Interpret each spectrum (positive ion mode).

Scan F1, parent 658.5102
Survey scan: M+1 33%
89.059	100	C4H9O2+
117.851	8
133.085	73	C6H13O3+
177.113	17	C8H17O4+
220.252	8
What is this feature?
Ion C33H72NO11+, likely [M+NH4]+ of C33H68O11; structure open. Class: Organooxygen compounds. Retention time: 22.1 min. Energy setting: 30.
Structure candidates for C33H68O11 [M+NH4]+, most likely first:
  0.30 C13-Alcohol-10-ethoxylate, CCCCCCCCCCCCCOCCOCCOCCOCCOCCOCCOCCOCCOCCOCCO
  0.04 CC(C)CCCCCCCCCCOCCOCCOCCOCCOCCOCCOCCOCCOCCOCCO
  0.66 something else

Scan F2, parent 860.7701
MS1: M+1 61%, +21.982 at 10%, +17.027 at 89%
95.086	14	C7H11+
109.101	9	C8H13+
121.101	13	C9H13+
135.117	11	C10H15+
561.490	10
563.502	13	C36H67O4+
575.503	100	C37H67O4+
Best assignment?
triacylglycerol; TG 51:3; C54H98O6; [M+NH4]+. Sum composition; the individual chains are not resolved. Retention time: 22.1 min. Energy setting: 30.

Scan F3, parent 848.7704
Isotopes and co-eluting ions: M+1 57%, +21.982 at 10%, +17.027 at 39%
150.884	24
549.488	87	C35H65O4+
563.503	100	C36H67O4+
589.525	77
Identity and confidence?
Best ion formula, uncertain: C53H102NO6+. Retention time: 22.1 min. Energy setting: 30.

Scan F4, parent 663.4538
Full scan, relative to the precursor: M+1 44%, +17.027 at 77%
322.749	5
342.154	4
383.142	8
439.203	21	C26H32O4P+
442.156	5
495.265	100	C30H40O4P+
496.270	8
551.328	58	C34H48O4P+
607.391	22	C38H56O4P+ loss of C4H8
What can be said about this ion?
Tris(2,4-di-tert-butylphenyl)phosphate, C42H63O4P, [M+H]+, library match (level 2). SMILES CC(C)(C)c1ccc(OP(=O)(Oc2ccc(C(C)(C)C)cc2C(C)(C)C)Oc2ccc(C(C)(C)C)cc2C(C)(C)C)c(C(C)(C)C)c1. Belongs to Organic acids and derivatives > Organic phosphoric acids and derivatives. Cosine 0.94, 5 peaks. Retention time: 22.1 min. Energy setting: 30.

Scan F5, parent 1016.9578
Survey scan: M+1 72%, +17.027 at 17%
109.101	19	C8H13+
111.116	9	C8H15+
121.101	11	C9H13+
123.117	10	C9H15+
135.117	13	C10H15+
137.132	5	C10H17+
149.132	7	C11H17+
233.226	4	C17H29+
251.237	5	C17H31O+
279.268	7	C19H35O+
603.534	81	C39H71O4+
604.537	7
631.566	12	C41H75O4+
703.660	100	C46H87O4+
704.664	10
717.675	7	C47H89O4+
731.691	78	C48H91O4+
732.695	8
Which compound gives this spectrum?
triacylglycerol; TG 62:2; C65H122O6; [M+NH4]+. Sum composition; the individual chains are not resolved. Retention time: 22.1 min. Energy setting: 30.

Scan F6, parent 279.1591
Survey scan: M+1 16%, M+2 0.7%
90.923	4
149.023	100	C8H5O3+
223.280	4
Best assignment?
Ion formula C16H23O4+; adduct and structure open. Class: Benzene and substituted derivatives. Retention time: 22.1 min. Energy setting: 30.
Structure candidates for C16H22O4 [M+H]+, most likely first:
  0.26 Dibutyl phthalate, CCCCOC(=O)c1ccccc1C(=O)OCCCC
  0.05 Octyl hydrogen phthalate, CCCCCCCCOC(=O)c1ccccc1C(=O)O
  0.05 Diisobutyl phthalate, CC(C)COC(=O)c1ccccc1C(=O)OCC(C)C
  0.64 something else

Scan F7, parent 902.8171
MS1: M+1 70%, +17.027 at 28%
95.085	30	C7H11+
97.101	15	C7H13+
109.101	13	C8H13+
121.101	10	C9H13+
135.116	11	C10H15+
265.254	11
280.318	10
290.221	8
589.519	66	C38H69O4+
603.532	100	C39H71O4+
617.548	69	C40H73O4+
Annotation?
[M+NH4]+ of TG 54:3, C57H104O6 (rule-based lipid annotation). Retention time: 22.1 min. Energy setting: 30.

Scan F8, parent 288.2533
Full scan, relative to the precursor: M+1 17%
88.075	44	C4H10NO+
106.086	100	C4H12NO2+
227.200	24	C14H27O2+ loss of C2H7NO
288.253	17	precursor
What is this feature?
Neutral formula C16H33NO3 ([M+H]+); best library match Lauryl diethanolamide, SMILES C(O)CN(CCO)C(=O)CCCCCCCCCCC. The spectrum does not place double bonds or branches. Class: Lipids and lipid-like molecules > Fatty Acyls. Retention time: 22.1 min. Energy setting: 30.

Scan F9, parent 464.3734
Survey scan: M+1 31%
73.947	5
74.096	100	C4H12N+
88.112	12	C5H14N+
117.909	6
208.114	6
What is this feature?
Ion formula C28H50NO4+; adduct and structure open. Retention time: 22.1 min. Energy setting: 30.

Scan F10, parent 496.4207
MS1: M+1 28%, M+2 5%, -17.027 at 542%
54.002	15
89.059	100
133.086	74
177.112	23
205.959	13
283.175	53	C12H27O7+
390.835	13
Annotation?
Ion C26H58NO7+, likely [M+NH4]+ of C26H54O7; structure open. Class: Organooxygen compounds. Retention time: 22.1 min. Energy setting: 30.
Structure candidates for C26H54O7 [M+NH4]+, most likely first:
  0.30 3,6,9,12,15,18-Hexaoxadotriacontan-1-ol, CCCCCCCCCCCCCCOCCOCCOCCOCCOCCOCCO
  0.07 CCCCCCCCCCCCC(C)OCCOCCOCCOCCOCCOCCO (in silico)
  0.63 something else

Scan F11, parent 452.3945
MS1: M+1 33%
88.112	33
89.060	88
133.086	100
215.972	31
239.149	80	C10H23O6+
352.286	33
What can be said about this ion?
Ion formula C24H54NO6+; adduct and structure open. Class: Organooxygen compounds. Retention time: 22.1 min. Energy setting: 30.

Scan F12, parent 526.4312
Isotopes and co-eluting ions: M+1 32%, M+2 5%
63.085	6
89.059	93
133.086	100
177.112	34
226.866	6
308.129	7
327.201	37	C14H31O8+
Best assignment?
Ion C27H60NO8+, likely [M+NH4]+ of C27H56O8; structure open. Class: Organooxygen compounds. Retention time: 22.2 min. Energy setting: 30.
Structure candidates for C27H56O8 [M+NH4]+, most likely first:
  0.19 CCCCCCCCCCCCCOCCOCCOCCOCCOCCOCCOCCO
  0.10 CCCCCCCCCCCC(C)OCCOCCOCCOCCOCCOCCOCCO (in silico)
  0.71 something else

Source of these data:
Species: Caenorhabditis elegans
Instrument: Thermo Orbitrap ID-X Tribrid
Sample metadata: time: day 1 adult; genotype: wild type; method: positive mode lipidomics, C18; medium: NGM plates with OP50, 51 mM NaCl; material: whole worms (day 1 adults); chromatography: Reversed phase; Thermo Accucore Vanquish C18+ UHPLC (100 x 2.1mm, 1.5um)
Project: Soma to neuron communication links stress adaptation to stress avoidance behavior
